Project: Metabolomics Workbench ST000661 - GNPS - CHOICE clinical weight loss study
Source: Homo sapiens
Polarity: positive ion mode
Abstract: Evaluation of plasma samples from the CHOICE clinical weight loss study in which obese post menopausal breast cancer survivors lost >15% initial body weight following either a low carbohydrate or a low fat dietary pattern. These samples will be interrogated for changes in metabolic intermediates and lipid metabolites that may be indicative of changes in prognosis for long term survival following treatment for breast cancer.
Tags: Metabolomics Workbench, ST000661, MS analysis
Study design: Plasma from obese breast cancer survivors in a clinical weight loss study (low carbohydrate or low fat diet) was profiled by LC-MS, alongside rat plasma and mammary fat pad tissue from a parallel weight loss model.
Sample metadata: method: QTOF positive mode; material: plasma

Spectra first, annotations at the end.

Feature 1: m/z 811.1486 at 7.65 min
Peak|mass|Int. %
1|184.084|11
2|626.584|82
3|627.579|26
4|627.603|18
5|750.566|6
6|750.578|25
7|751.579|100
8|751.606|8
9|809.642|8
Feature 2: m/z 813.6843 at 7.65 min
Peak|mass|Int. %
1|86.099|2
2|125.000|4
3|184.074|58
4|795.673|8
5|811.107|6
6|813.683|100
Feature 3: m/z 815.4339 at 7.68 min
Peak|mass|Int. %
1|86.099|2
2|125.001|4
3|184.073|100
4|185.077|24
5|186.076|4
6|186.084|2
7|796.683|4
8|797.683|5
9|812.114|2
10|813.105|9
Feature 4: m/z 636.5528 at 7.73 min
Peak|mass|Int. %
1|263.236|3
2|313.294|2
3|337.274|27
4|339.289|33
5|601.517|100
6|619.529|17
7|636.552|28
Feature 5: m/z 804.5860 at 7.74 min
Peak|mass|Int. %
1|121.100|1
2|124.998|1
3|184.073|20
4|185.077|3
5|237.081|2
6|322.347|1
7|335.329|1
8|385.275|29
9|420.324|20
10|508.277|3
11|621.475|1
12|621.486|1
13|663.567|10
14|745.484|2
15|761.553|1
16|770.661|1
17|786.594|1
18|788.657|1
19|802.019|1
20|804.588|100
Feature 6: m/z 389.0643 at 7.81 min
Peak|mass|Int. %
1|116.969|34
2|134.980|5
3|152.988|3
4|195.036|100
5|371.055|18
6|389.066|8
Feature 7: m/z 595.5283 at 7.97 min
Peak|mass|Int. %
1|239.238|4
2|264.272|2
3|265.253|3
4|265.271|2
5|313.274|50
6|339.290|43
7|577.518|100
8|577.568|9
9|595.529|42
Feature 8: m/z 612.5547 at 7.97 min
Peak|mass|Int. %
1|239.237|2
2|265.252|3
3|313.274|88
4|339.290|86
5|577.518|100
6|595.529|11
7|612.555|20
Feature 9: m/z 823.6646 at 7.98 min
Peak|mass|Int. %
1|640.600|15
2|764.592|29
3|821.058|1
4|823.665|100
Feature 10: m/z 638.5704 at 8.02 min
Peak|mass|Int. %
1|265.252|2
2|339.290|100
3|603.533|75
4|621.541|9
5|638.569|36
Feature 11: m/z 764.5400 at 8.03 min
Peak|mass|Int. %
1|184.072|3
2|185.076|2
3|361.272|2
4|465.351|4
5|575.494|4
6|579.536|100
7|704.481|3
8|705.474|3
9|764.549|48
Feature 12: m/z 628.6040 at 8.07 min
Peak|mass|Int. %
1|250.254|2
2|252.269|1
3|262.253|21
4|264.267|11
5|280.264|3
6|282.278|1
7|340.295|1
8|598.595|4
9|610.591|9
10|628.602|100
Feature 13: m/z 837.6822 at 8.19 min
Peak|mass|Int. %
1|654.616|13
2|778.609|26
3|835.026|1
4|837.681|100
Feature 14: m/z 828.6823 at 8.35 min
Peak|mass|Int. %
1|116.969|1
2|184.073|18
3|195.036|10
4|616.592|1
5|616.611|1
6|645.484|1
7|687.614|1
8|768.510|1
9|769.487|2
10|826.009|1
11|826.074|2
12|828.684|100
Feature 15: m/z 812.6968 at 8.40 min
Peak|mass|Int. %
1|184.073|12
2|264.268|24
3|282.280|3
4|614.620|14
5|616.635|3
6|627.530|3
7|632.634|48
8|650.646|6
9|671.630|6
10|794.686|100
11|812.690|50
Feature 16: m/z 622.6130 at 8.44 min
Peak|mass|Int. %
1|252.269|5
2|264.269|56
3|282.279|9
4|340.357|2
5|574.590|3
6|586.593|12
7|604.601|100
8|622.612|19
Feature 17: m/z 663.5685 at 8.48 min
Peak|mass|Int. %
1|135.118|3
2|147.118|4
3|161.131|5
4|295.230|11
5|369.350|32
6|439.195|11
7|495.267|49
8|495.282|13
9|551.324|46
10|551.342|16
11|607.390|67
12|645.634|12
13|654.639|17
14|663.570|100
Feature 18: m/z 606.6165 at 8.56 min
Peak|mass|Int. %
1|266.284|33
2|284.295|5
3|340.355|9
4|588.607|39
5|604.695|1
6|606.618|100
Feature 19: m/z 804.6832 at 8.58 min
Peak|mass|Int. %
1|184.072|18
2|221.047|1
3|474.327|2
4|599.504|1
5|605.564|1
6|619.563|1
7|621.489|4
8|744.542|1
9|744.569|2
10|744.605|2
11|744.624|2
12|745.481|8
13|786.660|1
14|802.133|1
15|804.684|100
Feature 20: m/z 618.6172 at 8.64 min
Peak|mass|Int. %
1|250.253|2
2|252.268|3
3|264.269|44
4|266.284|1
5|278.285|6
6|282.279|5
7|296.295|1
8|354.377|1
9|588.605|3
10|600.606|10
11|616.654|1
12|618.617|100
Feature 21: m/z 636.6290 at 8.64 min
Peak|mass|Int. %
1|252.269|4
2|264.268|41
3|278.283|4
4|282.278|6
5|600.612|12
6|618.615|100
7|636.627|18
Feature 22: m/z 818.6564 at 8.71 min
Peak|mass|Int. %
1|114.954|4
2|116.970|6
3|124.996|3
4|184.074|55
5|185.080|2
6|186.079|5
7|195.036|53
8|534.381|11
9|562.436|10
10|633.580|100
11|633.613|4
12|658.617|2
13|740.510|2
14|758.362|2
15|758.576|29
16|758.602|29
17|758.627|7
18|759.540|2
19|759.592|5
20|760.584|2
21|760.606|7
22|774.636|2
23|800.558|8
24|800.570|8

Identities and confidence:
1 (811.1486): No annotation.
2 (813.6843): Level 3: SM 42:2;O2 | C47H93N2O6P | [M+H]+.
Peak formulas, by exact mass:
813.683 = precursor
795.673 = C47H92N2O5P+ loss of H2O
184.074 = C5H15NO4P+
125.000 = C2H6O4P+
3 (815.4339): No confident match or formula.
4 (636.5528): [M+NH4]+ of DG 18:1_18:2, C39H70O5 (rule-based lipid annotation).
Peak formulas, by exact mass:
636.552 = precursor
619.529 = C39H71O5+ loss of NH3
601.517 = C39H69O4+ loss of H2O + NH3
339.289 = C21H39O3+
337.274 = C21H37O3+
5 (804.5860): The ion is C47H83NO7P+. Class: Glycerophospholipids.
Peak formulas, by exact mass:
804.588 = precursor
420.324 = C22H47NO4P+
385.275 = C25H37O3+
184.073 = C5H15NO4P+
6 (389.0643): Unassigned.
7 (595.5283): Tentative composition C37H71O5+.
Peak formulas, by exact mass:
595.529 = precursor
577.518 = C37H69O4+ loss of H2O
339.290 = C21H39O3+
313.274 = C19H37O3+
8 (612.5547): DG 16:0_18:1, C37H70O5, [M+NH4]+; diacylglycerol by its class-specific fragments.
Peak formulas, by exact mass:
612.555 = precursor
595.529 = C37H71O5+ loss of NH3
577.518 = C37H69O4+ loss of H2O + NH3
339.290 = C21H39O3+
313.274 = C19H37O3+
9 (823.6646): [M+Na]+ of SM 41:1;O2, C46H93N2O6P.
Peak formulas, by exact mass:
823.665 = precursor
764.592 = C43H84NNaO6P+ loss of C3H9N
640.600 = C41H79NNaO2+
10 (638.5704): Lipid: DG 18:1_18:1 (C39H72O5, [M+NH4]+).
Peak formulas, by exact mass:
638.569 = precursor
603.533 = C39H71O4+ loss of H2O + NH3
339.290 = C21H39O3+
11 (764.5400): PS 34:0, C40H78NO10P, [M+H]+; phosphatidylserine by its class-specific fragments.
Peak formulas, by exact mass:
764.549 = precursor
579.536 = C37H71O4+
12 (628.6040): Level 3: Cer 42:3;O2 | C42H79NO3 | [M+H-H2O]+.
Peak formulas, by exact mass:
628.602 = precursor
610.591 = C42H76NO+ loss of H2O
598.595 = C41H76NO+ loss of CH2O
282.278 = C18H36NO+
280.264 = C18H34NO+
262.253 = C18H32N+
250.254 = C17H32N+
13 (837.6822): [M+Na]+ of SM 42:1;O2, C47H95N2O6P.
Peak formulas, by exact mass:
837.681 = precursor
778.609 = C44H86NNaO6P+ loss of C3H9N
654.616 = C42H81NNaO2+
14 (828.6823): Level 3: PC O-40:2 | C48H94NO7P | [M+H]+. Only the total of carbons and double bonds is known.
Peak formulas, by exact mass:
828.684 = precursor
645.484 = C36H70O7P+
184.073 = C5H15NO4P+
15 (812.6968): C48H94NO8+; most likely C48H93NO8 as [M+H]+. No structure assigned. Class: Sphingolipids.
Peak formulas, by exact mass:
812.690 = precursor
794.686 = C48H92NO7+ loss of H2O
650.646 = C42H84NO3+
632.634 = C42H82NO2+
264.268 = C18H34N+
184.073 = C9H12O4+•
16 (622.6130): [M+H]+ of Cer 18:1;O2/22:0, C40H79NO3 (rule-based lipid annotation).
Peak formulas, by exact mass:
622.612 = precursor
604.601 = C40H78NO2+ loss of H2O
586.593 = C40H76NO+ loss of 2 H2O
282.279 = C18H36NO+
264.269 = C18H34N+
252.269 = C17H34N+
17 (663.5685): Unknown.
18 (606.6165): The ion is C40H80NO2+. Class: Sphingolipids.
Peak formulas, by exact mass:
606.618 = precursor
588.607 = C40H78NO+ loss of H2O
284.295 = C18H38NO+
266.284 = C18H36N+
19 (804.6832): [M+H]+ of PC O-38:0, C46H94NO7P (rule-based lipid annotation). Sum composition; the individual chains are not resolved.
Peak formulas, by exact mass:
804.684 = precursor
621.489 = C34H70O7P+
605.564 = C36H78O4P+
184.072 = C9H12O4+•
20 (618.6172): The ion is C41H80NO2+. Class: Sphingolipids.
Peak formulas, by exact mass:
618.617 = precursor
282.279 = C18H36NO+
278.285 = C19H36N+
264.269 = C18H34N+
252.268 = C17H34N+
250.253 = C17H32N+
21 (636.6290): Head-group and chain ions give ceramide: Cer 18:1;O2/23:0, C41H81NO3, [M+H]+. Double-bond positions are not determined.
Peak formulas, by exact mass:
636.627 = precursor
264.268 = C18H34N+
252.269 = C17H34N+
22 (818.6564): No confident match or formula.
